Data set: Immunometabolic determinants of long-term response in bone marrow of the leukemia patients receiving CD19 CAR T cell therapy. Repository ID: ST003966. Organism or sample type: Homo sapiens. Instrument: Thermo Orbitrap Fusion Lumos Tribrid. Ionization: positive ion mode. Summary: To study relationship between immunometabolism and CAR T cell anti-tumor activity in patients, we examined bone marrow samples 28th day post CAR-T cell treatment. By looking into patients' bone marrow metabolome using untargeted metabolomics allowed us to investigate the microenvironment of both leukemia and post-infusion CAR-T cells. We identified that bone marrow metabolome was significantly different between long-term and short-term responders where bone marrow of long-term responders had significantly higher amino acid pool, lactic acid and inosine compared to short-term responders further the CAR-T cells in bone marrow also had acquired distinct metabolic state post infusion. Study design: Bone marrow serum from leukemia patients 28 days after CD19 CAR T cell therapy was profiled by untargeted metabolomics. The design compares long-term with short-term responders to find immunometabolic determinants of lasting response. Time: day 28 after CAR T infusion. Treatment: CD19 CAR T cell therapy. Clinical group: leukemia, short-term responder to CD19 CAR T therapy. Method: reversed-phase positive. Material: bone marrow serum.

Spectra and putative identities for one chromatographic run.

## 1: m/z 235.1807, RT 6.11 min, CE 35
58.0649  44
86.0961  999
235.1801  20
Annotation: C14H23N2O+; most likely C14H22N2O as [M+H]+. No structure assigned.

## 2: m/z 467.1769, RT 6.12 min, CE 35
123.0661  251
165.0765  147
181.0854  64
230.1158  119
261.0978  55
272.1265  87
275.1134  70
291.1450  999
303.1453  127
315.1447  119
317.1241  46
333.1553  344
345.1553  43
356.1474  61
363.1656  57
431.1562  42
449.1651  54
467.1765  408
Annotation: C20H27N4O9+; most likely C20H26N4O9 as [M+H]+. No structure assigned.

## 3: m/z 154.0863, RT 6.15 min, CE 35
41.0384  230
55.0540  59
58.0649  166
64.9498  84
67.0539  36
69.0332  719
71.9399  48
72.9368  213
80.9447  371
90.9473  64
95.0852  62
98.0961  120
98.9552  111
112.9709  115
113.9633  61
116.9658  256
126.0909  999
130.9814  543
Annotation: The ion is C8H12NO2+.

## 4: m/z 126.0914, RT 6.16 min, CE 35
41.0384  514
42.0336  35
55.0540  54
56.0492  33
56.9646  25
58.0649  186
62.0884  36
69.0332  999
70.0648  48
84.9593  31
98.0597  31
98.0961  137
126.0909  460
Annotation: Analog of N-Vinyl-2-pyrrolidone (C=CN1CCCC1=O); mass difference +14.0157, +CH2. 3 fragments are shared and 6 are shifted. That gives C7H11NO ([M+H]+). Suggests one more CH2 (methylated form or homolog). Co-elutes with 3, which gives this ion as a fragment: possibly formed in the source.

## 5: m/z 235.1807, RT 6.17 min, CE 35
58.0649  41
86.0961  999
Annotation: C14H23N2O+; most likely C14H22N2O as [M+H]+. No structure assigned.

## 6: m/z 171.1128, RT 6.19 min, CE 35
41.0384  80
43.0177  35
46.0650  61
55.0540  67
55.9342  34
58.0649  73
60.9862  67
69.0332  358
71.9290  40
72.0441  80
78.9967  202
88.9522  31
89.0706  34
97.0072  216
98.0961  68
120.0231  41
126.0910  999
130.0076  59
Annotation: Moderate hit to Levetiracetam, CCC(C(N)=O)N1CCCC1=O; C8H14N2O2 as [M+H]+. The formula is firmer than the structure.

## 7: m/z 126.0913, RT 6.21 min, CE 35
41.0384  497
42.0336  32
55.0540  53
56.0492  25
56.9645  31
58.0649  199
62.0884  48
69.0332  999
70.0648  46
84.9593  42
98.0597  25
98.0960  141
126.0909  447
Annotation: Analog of N-Vinyl-2-pyrrolidone (C=CN1CCCC1=O); mass difference +14.0157, +CH2. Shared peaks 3, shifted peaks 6. Ion C7H12NO+, neutral C7H11NO. Likely change: one more CH2 (methylated form or homolog). Treat the relationship as a lead only. Possibly an in-source product of 3.

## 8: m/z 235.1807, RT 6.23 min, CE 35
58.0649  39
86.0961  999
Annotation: C14H23N2O+; most likely C14H22N2O as [M+H]+. No structure assigned.

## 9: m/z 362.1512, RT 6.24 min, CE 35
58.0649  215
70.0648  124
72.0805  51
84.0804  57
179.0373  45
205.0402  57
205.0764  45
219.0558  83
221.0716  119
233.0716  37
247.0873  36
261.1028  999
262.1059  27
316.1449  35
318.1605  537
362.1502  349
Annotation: Putatively Levofloxacin (C18H20FN3O4, [M+H]+): CC1COc2c(N3CCN(C)CC3)c(F)cc3c(=O)c(C(=O)O)cn1c23

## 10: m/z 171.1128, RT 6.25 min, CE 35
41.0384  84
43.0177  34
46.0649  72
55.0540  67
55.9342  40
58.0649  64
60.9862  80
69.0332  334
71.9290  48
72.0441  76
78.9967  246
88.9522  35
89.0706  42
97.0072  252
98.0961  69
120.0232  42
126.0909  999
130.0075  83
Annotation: Level 3: C8H14N2O2 | [M+H]+ | Levetiracetam or isomer | CCC(C(N)=O)N1CCCC1=O

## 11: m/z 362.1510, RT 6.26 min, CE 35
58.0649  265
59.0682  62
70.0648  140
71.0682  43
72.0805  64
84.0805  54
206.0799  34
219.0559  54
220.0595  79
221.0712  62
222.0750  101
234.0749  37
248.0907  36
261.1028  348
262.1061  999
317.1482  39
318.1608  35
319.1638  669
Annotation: [M+H]+ of C18H20FN3O4: Levofloxacin, CC1COc2c(N3CCN(C)CC3)c(F)cc3c(=O)c(C(=O)O)cn1c23, or an isomer much like it. Class: Quinolines and derivatives.
Possible structures for C18H20FN3O4 [M+H]+ (probability): Levofloxacin, CC1COc2c(N3CCN(C)CC3)c(F)cc3c(=O)c(C(=O)O)cn1c23, p=36% | CC1COc2c(N3CCN(C)CC3)c(F)cn3c(=O)c(C(=O)O)cc1c23, p=3% | none of these, p=61%

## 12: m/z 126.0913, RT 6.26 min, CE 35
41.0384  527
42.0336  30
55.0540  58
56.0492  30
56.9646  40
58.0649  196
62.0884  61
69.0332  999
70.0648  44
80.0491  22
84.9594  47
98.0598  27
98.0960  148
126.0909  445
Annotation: The ion is C7H12NO+. May be an in-source fragment.

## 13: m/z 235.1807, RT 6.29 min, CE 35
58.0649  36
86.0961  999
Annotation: C14H23N2O+; most likely C14H22N2O as [M+H]+. No structure assigned.

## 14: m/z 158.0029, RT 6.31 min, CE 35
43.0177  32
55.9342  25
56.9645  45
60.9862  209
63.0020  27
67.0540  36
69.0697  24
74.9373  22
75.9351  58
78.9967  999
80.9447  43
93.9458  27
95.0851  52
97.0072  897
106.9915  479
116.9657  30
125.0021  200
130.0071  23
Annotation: Unassigned.

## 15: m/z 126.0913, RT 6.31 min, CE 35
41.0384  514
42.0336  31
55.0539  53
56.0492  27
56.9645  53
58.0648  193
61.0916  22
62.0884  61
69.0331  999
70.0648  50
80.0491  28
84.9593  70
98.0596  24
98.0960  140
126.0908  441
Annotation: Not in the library, but it fragments like N-Vinyl-2-pyrrolidone (C=CN1CCCC1=O) offset by +14.0157 = +CH2. 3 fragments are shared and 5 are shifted. So [M+H]+ of C7H11NO. Suggests one more CH2 (methylated form or homolog). The formula is firmer than the structure. May be an in-source fragment of 10.

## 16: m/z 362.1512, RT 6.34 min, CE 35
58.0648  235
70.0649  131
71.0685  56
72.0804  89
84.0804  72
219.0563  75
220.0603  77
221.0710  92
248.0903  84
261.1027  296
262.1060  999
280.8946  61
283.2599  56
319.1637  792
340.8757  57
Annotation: [M+H]+ of C18H20FN3O4: Levofloxacin, CC1COc2c(N3CCN(C)CC3)c(F)cc3c(=O)c(C(=O)O)cn1c23, or an isomer much like it.
Possible structures for C18H20FN3O4 [M+H]+ (probability): Levofloxacin, CC1COc2c(N3CCN(C)CC3)c(F)cc3c(=O)c(C(=O)O)cn1c23, p=36% | CC1COc2c(N3CCN(C)CC3)c(F)cn3c(=O)c(C(=O)O)cc1c23, p=3% | none of these, p=61%

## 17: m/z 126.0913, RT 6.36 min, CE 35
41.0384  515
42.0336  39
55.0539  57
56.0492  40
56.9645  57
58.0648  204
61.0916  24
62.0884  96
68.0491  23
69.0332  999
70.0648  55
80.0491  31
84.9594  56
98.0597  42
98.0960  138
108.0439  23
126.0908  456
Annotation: The ion is C7H12NO+.

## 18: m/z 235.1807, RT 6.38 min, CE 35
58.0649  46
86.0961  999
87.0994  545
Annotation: C14H23N2O+; most likely C14H22N2O as [M+H]+. No structure assigned.

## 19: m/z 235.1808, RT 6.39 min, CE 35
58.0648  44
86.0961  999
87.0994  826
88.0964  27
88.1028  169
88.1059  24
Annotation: C14H23N2O+; most likely C14H22N2O as [M+H]+. No structure assigned.

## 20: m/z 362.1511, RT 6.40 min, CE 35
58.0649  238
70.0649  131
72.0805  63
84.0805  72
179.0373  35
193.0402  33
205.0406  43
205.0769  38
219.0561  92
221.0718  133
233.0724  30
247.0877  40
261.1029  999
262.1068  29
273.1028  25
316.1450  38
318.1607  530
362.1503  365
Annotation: Levofloxacin, C18H20FN3O4, [M+H]+, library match (level 2). SMILES CC1COc2c(N3CCN(C)CC3)c(F)cc3c(=O)c(C(=O)O)cn1c23

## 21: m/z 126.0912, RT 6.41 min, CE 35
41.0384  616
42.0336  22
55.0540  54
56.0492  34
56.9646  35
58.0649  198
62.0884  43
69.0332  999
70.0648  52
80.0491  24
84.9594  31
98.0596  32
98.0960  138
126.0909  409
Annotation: The ion is C7H12NO+. May be an in-source fragment.

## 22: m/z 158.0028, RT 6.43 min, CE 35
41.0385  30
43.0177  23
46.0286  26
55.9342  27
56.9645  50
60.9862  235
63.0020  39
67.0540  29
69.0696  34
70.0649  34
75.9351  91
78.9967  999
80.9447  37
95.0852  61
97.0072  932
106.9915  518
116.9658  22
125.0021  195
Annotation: No annotation.

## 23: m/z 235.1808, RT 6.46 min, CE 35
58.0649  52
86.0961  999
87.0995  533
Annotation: C14H23N2O+; most likely C14H22N2O as [M+H]+. No structure assigned.

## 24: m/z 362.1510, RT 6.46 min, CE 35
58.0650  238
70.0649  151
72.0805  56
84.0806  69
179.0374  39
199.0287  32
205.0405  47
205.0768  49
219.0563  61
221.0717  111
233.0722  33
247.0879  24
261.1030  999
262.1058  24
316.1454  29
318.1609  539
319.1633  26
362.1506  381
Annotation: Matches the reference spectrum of Levofloxacin. Formula C18H20FN3O4, ion [M+H]+, structure CC1COc2c(N3CCN(C)CC3)c(F)cc3c(=O)c(C(=O)O)cn1c23.

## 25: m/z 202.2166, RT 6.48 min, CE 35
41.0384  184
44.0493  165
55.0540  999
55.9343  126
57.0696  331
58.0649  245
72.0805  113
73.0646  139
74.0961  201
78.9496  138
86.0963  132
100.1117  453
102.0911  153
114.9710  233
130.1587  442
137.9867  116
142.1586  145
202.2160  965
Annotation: The ion is C12H28NO+.

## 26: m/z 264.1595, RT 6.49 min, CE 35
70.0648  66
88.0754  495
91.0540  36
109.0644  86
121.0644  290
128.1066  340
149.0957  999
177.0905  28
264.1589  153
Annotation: The ion is C15H22NO3+.

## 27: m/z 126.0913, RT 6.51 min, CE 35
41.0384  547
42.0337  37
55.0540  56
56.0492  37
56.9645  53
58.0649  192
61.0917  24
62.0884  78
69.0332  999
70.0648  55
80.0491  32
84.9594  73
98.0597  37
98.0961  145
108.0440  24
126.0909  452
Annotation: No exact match. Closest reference: N-Vinyl-2-pyrrolidone, C=CN1CCCC1=O ([M+H]+ 112.0757), shifted by +14.0157 (+CH2). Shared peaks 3, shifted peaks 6. Ion C7H12NO+, neutral C7H11NO. Suggests one more CH2 (methylated form or homolog). The scaffold is a hypothesis.

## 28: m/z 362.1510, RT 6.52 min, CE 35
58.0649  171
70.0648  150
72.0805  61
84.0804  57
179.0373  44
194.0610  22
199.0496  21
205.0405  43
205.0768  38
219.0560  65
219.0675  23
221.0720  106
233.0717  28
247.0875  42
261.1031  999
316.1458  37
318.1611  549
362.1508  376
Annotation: Level 2: Levofloxacin | C18H20FN3O4 | [M+H]+ | O=C(O)c1cn2c3c(c(N4CCN(C)CC4)c(F)cc3c1=O)OCC2C

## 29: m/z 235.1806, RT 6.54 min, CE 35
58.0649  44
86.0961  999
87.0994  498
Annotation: C14H23N2O+; most likely C14H22N2O as [M+H]+. No structure assigned. Class: Benzene and substituted derivatives.
